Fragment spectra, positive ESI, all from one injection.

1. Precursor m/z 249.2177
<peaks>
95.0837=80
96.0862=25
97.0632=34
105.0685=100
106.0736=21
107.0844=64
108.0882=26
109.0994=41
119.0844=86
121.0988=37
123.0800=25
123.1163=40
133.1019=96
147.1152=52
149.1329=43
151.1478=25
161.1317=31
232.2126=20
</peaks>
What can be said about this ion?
Tentative composition C17H29O+. RT = 654 s.
Fragment ions: 95.0837: C7H11+; 97.0632: C6H9O+; 105.0685: C8H9+; 107.0844: C8H11+; 109.0994: C8H13+; 119.0844: C9H11+; 121.0988: C9H13+; 123.0800: C8H11O+; 123.1163: C9H15+; 133.1019: C10H13+; 147.1152: C11H15+; 149.1329: C11H17+; 151.1478: C11H19+; 161.1317: C12H17+

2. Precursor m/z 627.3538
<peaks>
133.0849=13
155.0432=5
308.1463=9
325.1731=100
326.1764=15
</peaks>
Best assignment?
The ion is C28H52N4NaO10+. RT = 391 s.
Fragment ions: 133.0849: C6H13O3+

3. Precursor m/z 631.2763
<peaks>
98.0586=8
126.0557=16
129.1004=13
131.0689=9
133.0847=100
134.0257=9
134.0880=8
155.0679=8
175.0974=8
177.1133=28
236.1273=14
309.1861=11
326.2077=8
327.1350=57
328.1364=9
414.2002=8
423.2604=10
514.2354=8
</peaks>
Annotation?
C26H48N4NaO8S2+; most likely C13H24N2O4S as [2M+Na]+. No structure assigned. This ion alone may not settle the call. RT = 314 s.
Fragment ions: 126.0557: C6H8NO2+; 129.1004: C6H13N2O+; 131.0689: C6H11O3+; 133.0847: C6H13O3+; 134.0257: C4H8NO2S+; 177.1133: C9H13N4+

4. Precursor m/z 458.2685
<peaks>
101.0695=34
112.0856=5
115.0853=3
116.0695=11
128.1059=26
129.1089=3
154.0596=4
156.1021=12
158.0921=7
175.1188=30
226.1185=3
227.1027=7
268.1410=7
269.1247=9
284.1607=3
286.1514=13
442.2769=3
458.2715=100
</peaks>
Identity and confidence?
C19H36N7O6+; most likely C19H35N7O6 as [M+H]+. No structure assigned. Likely class: Polypeptides. RT = 135 s.
Fragment ions: 101.0695: C4H9N2O+; 112.0856: C5H10N3+; 115.0853: C5H11N2O+; 116.0695: C5H10NO2+; 128.1059: C7H14NO+; 154.0596: C6H8N3O2+; 156.1021: C8H14NO2+; 158.0921: C6H12N3O2+; 175.1188: C6H15N4O2+; 226.1185: C10H16N3O3+; 458.2715: C19H36N7O6+ precursor

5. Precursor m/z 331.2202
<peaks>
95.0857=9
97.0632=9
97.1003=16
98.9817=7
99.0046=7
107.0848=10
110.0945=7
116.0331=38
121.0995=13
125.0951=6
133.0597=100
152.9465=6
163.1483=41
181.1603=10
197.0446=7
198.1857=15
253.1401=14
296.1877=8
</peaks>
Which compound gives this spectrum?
C16H31N2O5+; most likely C16H30N2O5 as [M+H]+. No structure assigned. Likely class: Carboxylic acids and derivatives. RT = 470 s.
Fragment ions: 95.0857: C7H11+; 97.0632: C6H9O+; 97.1003: C7H13+; 107.0848: C8H11+; 110.0945: C7H12N+; 116.0331: C4H6NO3+; 121.0995: C9H13+; 125.0951: C8H13O+; 133.0597: C4H9N2O3+; 163.1483: C12H19+; 198.1857: C12H24NO+; 253.1401: C14H21O4+

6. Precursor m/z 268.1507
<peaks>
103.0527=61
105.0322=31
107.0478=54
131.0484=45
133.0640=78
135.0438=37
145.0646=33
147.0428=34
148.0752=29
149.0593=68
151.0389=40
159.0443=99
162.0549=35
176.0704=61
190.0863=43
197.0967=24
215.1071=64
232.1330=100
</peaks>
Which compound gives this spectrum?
Level 4: C14H22NO4+. RT = 306 s.
Fragment ions: 103.0527: C8H7+; 105.0322: C7H5O+; 107.0478: C7H7O+; 131.0484: C9H7O+; 133.0640: C9H9O+; 135.0438: C8H7O2+; 145.0646: C10H9O+; 147.0428: C9H7O2+; 148.0752: C9H10NO+; 149.0593: C9H9O2+; 151.0389: C8H7O3+; 190.0863: C11H12NO2+; 197.0967: C14H13O+; 215.1071: C14H15O2+; 232.1330: C14H18NO2+

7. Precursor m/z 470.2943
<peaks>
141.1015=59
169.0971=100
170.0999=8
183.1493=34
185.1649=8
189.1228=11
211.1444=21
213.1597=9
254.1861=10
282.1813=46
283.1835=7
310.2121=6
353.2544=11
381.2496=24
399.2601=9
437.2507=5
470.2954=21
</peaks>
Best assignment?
C22H40N5O6+; most likely C22H39N5O6 as [M+H]+. No structure assigned. Likely class: Polypeptides. RT = 241 s.
Fragment ions: 141.1015: C7H13N2O+; 169.0971: C8H13N2O2+; 183.1493: C10H19N2O+; 185.1649: C10H21N2O+; 189.1228: C8H17N2O3+; 213.1597: C11H21N2O2+; 353.2544: C18H33N4O3+; 381.2496: C19H33N4O4+; 399.2601: C19H35N4O5+; 470.2954: C22H40N5O6+ precursor

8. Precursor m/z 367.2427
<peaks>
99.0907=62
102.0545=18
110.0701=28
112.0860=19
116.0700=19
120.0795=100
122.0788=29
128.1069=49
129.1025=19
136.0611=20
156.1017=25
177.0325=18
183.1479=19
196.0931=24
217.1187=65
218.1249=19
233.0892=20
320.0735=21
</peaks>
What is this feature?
The ion is C17H31N6O3+. This ion alone may not settle the call. RT = 228 s.
Fragment ions: 99.0907: C5H11N2+; 102.0545: C4H8NO2+; 110.0701: C5H8N3+; 112.0860: C5H10N3+; 116.0700: C5H10NO2+; 120.0795: C8H10N+; 128.1069: C7H14NO+; 129.1025: C6H13N2O+; 136.0611: C5H6N5+; 156.1017: C8H14NO2+; 183.1479: C10H19N2O+

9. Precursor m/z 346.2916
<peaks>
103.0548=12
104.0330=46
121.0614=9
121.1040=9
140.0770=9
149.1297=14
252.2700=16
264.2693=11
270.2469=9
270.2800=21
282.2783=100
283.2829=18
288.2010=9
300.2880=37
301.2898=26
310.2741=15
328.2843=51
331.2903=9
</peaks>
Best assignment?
Ion C19H40NO4+; neutral C19H39NO4, RDBE 1; structure open. RT = 596 s.
Fragment ions: 103.0548: C8H7+; 104.0330: C3H6NO3+; 149.1297: C11H17+; 252.2700: C17H34N+; 264.2693: C18H34N+; 270.2800: C17H36NO+; 282.2783: C18H36NO+; 300.2880: C18H38NO2+; 310.2741: C19H36NO2+; 328.2843: C19H38NO3+

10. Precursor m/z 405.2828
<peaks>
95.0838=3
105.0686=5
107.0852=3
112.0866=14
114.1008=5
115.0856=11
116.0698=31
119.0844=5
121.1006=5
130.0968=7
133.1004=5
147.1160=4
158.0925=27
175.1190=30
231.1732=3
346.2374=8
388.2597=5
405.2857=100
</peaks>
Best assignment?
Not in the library, but it fragments like FA 22:4 amide of arginine offset by -84.0939 = -C6H12. (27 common, 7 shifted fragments) That gives C22H36N4O3 ([M+H]+). Reads as C6H12 fewer (shorter chain). The scaffold is a hypothesis. RT = 484 s.
Fragment ions: 95.0838: C7H11+; 105.0686: C8H9+; 107.0852: C8H11+; 112.0866: C5H10N3+; 114.1008: C5H12N3+; 115.0856: C5H11N2O+; 116.0698: C5H10NO2+; 119.0844: C9H11+; 121.1006: C9H13+; 130.0968: C5H12N3O+; 133.1004: C10H13+; 147.1160: C11H15+; 158.0925: C6H12N3O2+; 175.1190: C6H15N4O2+; 231.1732: C16H23O+; 346.2374: C21H32NO3+; 388.2597: C22H34N3O3+; 405.2857: C22H37N4O3+ precursor

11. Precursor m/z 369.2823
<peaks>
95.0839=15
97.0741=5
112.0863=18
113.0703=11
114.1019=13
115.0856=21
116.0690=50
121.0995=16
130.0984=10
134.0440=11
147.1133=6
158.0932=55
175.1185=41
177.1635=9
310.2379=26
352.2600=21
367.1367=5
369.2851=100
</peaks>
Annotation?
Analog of FA 12:1 amide of arginine; mass difference +14.0157, +CH2. 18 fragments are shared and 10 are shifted. Likely C19H36N4O3, observed as [M+H]+. Likely change: one more CH2 (methylated form or homolog). Treat the relationship as a lead only. RT = 477 s.
Fragment ions: 95.0839: C7H11+; 97.0741: C5H9N2+; 112.0863: C5H10N3+; 113.0703: C5H9N2O+; 114.1019: C5H12N3+; 115.0856: C5H11N2O+; 116.0690: C5H10NO2+; 121.0995: C9H13+; 175.1185: C6H15N4O2+; 177.1635: C13H21+; 310.2379: C18H32NO3+; 352.2600: C19H34N3O3+; 369.2851: C19H37N4O3+ precursor

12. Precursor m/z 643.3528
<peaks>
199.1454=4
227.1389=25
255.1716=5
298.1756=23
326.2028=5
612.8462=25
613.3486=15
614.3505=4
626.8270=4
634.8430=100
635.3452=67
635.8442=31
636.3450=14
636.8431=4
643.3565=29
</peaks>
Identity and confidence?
Unknown. RT = 318 s

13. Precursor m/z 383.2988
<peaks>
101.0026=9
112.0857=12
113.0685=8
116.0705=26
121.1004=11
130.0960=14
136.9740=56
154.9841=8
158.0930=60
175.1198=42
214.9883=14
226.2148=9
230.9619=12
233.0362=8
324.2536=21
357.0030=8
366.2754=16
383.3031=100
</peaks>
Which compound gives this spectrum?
The ion is C20H39N4O3+. RT = 512 s.
Fragment ions: 112.0857: C5H10N3+; 113.0685: C5H9N2O+; 116.0705: C5H10NO2+; 121.1004: C9H13+; 130.0960: C5H12N3O+; 226.2148: C14H28NO+; 324.2536: C19H34NO3+; 366.2754: C20H36N3O3+; 383.3031: C20H39N4O3+ precursor

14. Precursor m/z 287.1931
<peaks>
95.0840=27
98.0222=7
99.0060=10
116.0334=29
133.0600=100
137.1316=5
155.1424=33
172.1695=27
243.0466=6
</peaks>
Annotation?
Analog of Asn-C9:0 (CCCCCCCCC(=O)NC(CC(N)=O)C(=O)O); mass difference +14.0157, +CH2. 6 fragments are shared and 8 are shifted. Formula C14H26N2O4, [M+H]+. Likely change: one more CH2 (methylated form or homolog). Treat the relationship as a lead only. RT = 454 s.
Fragment ions: 95.0840: C7H11+; 98.0222: C4H4NO2+; 99.0060: C4H3O3+; 116.0334: C4H6NO3+; 133.0600: C4H9N2O3+; 137.1316: C10H17+; 155.1424: C10H19O+; 172.1695: C10H22NO+

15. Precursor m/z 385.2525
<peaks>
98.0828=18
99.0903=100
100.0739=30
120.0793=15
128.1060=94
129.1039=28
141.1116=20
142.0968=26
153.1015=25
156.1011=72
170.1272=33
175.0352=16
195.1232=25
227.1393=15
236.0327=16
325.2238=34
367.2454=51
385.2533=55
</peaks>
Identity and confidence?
C17H33N6O4+; most likely C17H32N6O4 as [M+H]+. No structure assigned. RT = 105 s.
Fragment ions: 99.0903: C5H11N2+; 120.0793: C8H10N+; 128.1060: C7H14NO+; 141.1116: C6H13N4+; 142.0968: C6H12N3O+; 153.1015: C8H13N2O+; 156.1011: C8H14NO2+; 170.1272: C8H16N3O+; 195.1232: C9H15N4O+; 325.2238: C16H29N4O3+; 367.2454: C17H31N6O3+; 385.2533: C17H33N6O4+ precursor

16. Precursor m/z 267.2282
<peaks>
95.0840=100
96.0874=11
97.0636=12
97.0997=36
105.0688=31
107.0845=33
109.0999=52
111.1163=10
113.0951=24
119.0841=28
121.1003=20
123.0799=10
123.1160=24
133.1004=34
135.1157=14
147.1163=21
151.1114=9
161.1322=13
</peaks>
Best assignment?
Tentative composition C17H31O2+. RT = 653 s.
Fragment ions: 95.0840: C7H11+; 97.0636: C6H9O+; 97.0997: C7H13+; 105.0688: C8H9+; 107.0845: C8H11+; 109.0999: C8H13+; 111.1163: C8H15+; 113.0951: C7H13O+; 119.0841: C9H11+; 121.1003: C9H13+; 123.0799: C8H11O+; 123.1160: C9H15+; 133.1004: C10H13+; 135.1157: C10H15+; 151.1114: C10H15O+

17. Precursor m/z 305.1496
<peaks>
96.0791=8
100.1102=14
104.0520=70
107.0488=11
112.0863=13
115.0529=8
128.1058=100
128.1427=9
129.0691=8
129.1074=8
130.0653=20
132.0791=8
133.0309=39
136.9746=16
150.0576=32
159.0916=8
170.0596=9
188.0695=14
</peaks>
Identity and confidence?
C13H25N2O4S+; most likely C13H24N2O4S as [M+H]+. No structure assigned. Likely class: Carboxylic acids and derivatives. RT = 313 s.
Fragment ions: 96.0791: C6H10N+; 100.1102: C6H14N+; 104.0520: C4H10NS+; 107.0488: C7H7O+; 115.0529: C9H7+; 128.1058: C7H14NO+; 128.1427: C8H18N+; 129.0691: C10H9+; 130.0653: C9H8N+; 132.0791: C9H10N+; 133.0309: C5H9O2S+; 150.0576: C5H12NO2S+; 159.0916: C10H11N2+

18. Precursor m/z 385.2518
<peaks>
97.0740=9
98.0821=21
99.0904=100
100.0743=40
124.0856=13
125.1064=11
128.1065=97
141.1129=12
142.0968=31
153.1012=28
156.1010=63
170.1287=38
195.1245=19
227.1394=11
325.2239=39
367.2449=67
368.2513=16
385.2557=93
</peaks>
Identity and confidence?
C17H33N6O4+; most likely C17H32N6O4 as [M+H]+. No structure assigned. Likely class: Carboxylic acids and derivatives. RT = 143 s.
Fragment ions: 97.0740: C5H9N2+; 99.0904: C5H11N2+; 100.0743: C5H10NO+; 124.0856: C6H10N3+; 125.1064: C7H13N2+; 128.1065: C7H14NO+; 141.1129: C6H13N4+; 142.0968: C6H12N3O+; 153.1012: C8H13N2O+; 156.1010: C8H14NO2+; 170.1287: C8H16N3O+; 325.2239: C16H29N4O3+; 367.2449: C17H31N6O3+; 385.2557: C17H33N6O4+ precursor

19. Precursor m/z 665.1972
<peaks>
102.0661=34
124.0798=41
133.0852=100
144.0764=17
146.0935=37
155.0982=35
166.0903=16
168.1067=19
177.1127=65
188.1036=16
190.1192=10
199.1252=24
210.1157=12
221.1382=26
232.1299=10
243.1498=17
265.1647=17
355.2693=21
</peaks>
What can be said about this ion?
Unknown. RT = 451 s

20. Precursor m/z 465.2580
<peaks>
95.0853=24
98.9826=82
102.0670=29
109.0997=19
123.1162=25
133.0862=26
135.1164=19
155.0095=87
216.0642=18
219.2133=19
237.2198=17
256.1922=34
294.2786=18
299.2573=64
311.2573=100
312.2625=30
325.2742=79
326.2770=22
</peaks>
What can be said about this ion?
The ion is C22H42O8P+. Likely class: Glycerophospholipids. RT = 633 s.
Fragment ions: 95.0853: C7H11+; 98.9826: H4O4P+; 109.0997: C8H13+; 123.1162: C9H15+; 133.0862: C6H13O3+; 135.1164: C10H15+; 155.0095: C3H8O5P+; 237.2198: C16H29O+; 299.2573: C18H35O3+; 311.2573: C19H35O3+; 325.2742: C20H37O3+

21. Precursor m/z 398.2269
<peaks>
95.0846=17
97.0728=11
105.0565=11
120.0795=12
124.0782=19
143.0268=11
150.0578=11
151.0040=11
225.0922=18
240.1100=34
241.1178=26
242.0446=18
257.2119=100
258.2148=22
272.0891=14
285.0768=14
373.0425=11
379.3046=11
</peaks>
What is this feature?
Fragments are those of a lysophosphatidylethanolamine. Mass fits LPE 12:0, C17H36NO7P, as [M+H]+. RT = 512 s.
Fragment ions: 95.0846: C7H11+; 120.0795: C8H10N+; 241.1178: C9H22O5P+; 257.2119: C15H29O3+; 272.0891: C8H19NO7P+

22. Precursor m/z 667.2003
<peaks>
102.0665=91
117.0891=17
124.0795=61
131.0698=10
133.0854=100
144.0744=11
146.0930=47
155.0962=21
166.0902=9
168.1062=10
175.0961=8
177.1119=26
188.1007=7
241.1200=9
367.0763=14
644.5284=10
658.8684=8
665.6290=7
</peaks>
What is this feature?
Unassigned. RT = 489 s

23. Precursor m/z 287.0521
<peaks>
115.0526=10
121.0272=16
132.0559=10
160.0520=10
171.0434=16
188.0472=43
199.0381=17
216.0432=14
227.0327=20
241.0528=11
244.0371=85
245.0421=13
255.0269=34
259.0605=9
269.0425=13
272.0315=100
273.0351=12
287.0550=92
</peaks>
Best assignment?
The ion is best explained as C15H11O6+. RT = 496 s.
Fragment ions: 115.0526: C9H7+; 121.0272: C7H5O2+; 171.0434: C11H7O2+; 199.0381: C12H7O3+; 227.0327: C13H7O4+; 259.0605: C14H11O5+; 269.0425: C15H9O5+; 287.0550: C15H11O6+ precursor

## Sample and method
Source: Photorhabdus or Xenorhabdus
Mass spectrometer: impact
Preparation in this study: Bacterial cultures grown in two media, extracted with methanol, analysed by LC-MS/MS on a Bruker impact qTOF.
Material: bacterial culture extract
Extract: methanol
Method: Bruker impact qTOF LC-MS/MS
Dataset: PhotoXeno Thai screen
